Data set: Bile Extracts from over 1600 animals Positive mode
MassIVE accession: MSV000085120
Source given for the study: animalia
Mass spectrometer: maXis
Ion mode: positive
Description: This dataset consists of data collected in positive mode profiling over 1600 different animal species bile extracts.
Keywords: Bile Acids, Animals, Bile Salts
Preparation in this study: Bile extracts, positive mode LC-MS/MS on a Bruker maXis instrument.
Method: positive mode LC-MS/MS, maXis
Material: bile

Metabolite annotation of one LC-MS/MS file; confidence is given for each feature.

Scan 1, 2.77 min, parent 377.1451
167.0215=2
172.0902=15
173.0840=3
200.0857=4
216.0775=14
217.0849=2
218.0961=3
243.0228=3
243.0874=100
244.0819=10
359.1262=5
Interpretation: [M+H]+ of C17H20N4O6: Riboflavin, Cc1cc2nc3c(=O)[nH]c(=O)nc-3n(CC(O)C(O)C(O)CO)c2cc1C. Class: Pteridines and derivatives. Estimated probability 0.90.
Peak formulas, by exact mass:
216.0775 = C11H10N3O2+
244.0819 = C10H14NO6+
Ranked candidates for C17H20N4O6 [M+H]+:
90% Riboflavin, Cc1cc2nc3c(=O)[nH]c(=O)nc-3n(CC(O)C(O)C(O)CO)c2cc1C
10% something else

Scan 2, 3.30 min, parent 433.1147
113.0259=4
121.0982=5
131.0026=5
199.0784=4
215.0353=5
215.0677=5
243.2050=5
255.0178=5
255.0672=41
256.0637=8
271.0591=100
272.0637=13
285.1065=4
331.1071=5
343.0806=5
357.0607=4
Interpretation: Ion formula C21H21O10+; adduct and structure open. Class: Flavonoids. Estimated probability 0.92.
Peak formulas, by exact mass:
215.0353 = C12H7O4+
255.0672 = C15H11O4+
271.0591 = C15H11O5+
343.0806 = C18H15O7+
357.0607 = C18H13O8+

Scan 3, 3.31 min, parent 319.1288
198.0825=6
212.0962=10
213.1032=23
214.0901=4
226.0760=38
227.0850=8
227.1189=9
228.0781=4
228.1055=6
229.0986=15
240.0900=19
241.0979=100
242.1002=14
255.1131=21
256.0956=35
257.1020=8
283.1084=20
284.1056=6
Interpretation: C16H19N2O5+; most likely C16H18N2O5 as [M+H]+. No structure assigned. Estimated probability 0.94.
Peak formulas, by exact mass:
213.1032 = C13H13N2O+
227.1189 = C14H15N2O+
229.0986 = C13H13N2O2+
240.0900 = C14H12N2O2+•
241.0979 = C14H13N2O2+
255.1131 = C15H15N2O2+
256.0956 = C15H14NO3+
283.1084 = C16H15N2O3+
Ranked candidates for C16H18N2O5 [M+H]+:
10% C=CC1=C(C)C(O)(C=C2NC(=O)C(CCC(=O)O)=C2C)NC1=O
8% C=CC1=C(C)C(=O)NC1(O)C=C1NC(=O)C(CCC(=O)O)=C1C
5% C=CC1=C(C)C(=O)NC1=CC1(O)NC(=O)C(CCC(=O)O)=C1C
77% something else

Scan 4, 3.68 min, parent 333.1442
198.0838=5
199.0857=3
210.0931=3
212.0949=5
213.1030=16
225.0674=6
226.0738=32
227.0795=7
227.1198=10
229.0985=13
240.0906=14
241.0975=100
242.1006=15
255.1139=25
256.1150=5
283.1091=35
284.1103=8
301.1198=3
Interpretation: C17H21N2O5+; most likely C17H20N2O5 as [M+H]+. No structure assigned. Estimated probability 0.94.
Peak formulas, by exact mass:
213.1030 = C13H13N2O+
226.0738 = C13H10N2O2+•
227.1198 = C14H15N2O+
229.0985 = C13H13N2O2+
240.0906 = C14H12N2O2+•
241.0975 = C14H13N2O2+
255.1139 = C15H15N2O2+
283.1091 = C16H15N2O3+

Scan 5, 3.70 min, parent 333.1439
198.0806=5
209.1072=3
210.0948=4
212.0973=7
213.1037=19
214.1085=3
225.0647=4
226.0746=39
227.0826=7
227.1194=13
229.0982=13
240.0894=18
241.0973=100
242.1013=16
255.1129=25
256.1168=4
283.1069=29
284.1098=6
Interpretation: C17H21N2O5+; most likely C17H20N2O5 as [M+H]+. No structure assigned. Estimated probability 0.94.
Peak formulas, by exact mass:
213.1037 = C13H13N2O+
226.0746 = C13H10N2O2+•
227.0826 = C13H11N2O2+
227.1194 = C14H15N2O+
229.0982 = C13H13N2O2+
240.0894 = C14H12N2O2+•
241.0973 = C14H13N2O2+
255.1129 = C15H15N2O2+
283.1069 = C16H15N2O3+

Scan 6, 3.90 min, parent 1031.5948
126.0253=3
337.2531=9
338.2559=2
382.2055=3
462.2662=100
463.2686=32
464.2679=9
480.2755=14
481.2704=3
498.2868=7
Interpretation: Ion formula C52H91N2O14S2+; adduct and structure open. Class: Steroids and steroid derivatives. Estimated probability 1.00.
Ranked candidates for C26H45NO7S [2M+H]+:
30% Taurocholic acid, CC(CCC(=O)NCCS(=O)(=O)O)C1CCC2C3C(O)CC4CC(O)CCC4(C)C3CC(O)C12C
3% CC1CC(O)CC2CC(O)C3C(CC(O)C4(C)C(C(C)CCC(=O)NCCS(=O)(=O)O)CCC34)C12
67% something else

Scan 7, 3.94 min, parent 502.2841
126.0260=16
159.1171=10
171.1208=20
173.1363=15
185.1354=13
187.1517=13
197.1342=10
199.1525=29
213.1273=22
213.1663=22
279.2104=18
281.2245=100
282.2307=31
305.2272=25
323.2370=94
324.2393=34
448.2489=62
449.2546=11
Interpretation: C25H43NO7S, [M+H]+, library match (level 2). SMILES CC(CC(=O)NCCS(=O)(=O)O)C1CCC2C3C(O)CC4CC(O)CCC4(C)C3CC(O)C12C.
Peak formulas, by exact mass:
159.1171 = C12H15+
171.1208 = C10H19S+
173.1363 = C10H21S+
185.1354 = C11H21S+
187.1517 = C11H23S+
197.1342 = C15H17+
199.1525 = C12H23S+
213.1273 = C15H17O+
213.1663 = C13H25S+
305.2272 = C23H29+
323.2370 = C23H31O+

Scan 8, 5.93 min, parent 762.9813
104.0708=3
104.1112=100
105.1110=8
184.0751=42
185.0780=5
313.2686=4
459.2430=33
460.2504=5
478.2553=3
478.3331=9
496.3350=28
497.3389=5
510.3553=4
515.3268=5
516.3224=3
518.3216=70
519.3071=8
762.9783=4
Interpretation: No confident match or formula.

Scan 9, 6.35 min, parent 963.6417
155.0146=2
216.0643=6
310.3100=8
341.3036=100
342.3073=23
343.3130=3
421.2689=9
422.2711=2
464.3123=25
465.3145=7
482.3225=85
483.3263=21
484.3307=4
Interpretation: Ion formula C46H97N2O14P2+; adduct and structure open. Class: Glycerophospholipids. Estimated probability 0.95.
Peak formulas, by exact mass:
310.3100 = C20H40NO+
341.3036 = C21H41O3+
464.3123 = C23H47NO6P+

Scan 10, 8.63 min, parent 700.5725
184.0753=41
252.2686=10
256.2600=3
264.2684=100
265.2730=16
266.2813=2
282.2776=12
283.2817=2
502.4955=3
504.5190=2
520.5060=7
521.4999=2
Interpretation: [M+H]+ of HexCer 18:1;O2/16:0, C40H77NO8 (rule-based lipid annotation). Double-bond positions are not determined.
Peak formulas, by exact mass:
252.2686 = C17H34N+
264.2684 = C18H34N+
282.2776 = C18H36NO+
520.5060 = C34H66NO2+

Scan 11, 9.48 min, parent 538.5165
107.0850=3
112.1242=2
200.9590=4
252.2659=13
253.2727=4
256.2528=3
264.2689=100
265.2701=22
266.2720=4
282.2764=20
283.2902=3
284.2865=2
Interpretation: Cer 18:1;O2/16:0, C34H67NO3, [M+H]+ (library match).
Peak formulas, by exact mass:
264.2689 = C18H34N+

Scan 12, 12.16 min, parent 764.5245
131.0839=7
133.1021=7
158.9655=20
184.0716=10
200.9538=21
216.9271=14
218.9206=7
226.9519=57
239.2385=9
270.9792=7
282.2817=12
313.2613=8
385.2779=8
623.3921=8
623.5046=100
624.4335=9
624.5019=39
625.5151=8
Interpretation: Ion formula C43H75NO8P+; adduct and structure open. Class: Glycerophospholipids. Estimated probability 0.97.
Peak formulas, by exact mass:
133.1021 = C10H13+
239.2385 = C16H31O+
282.2817 = C18H36NO+
623.5046 = C41H67O4+
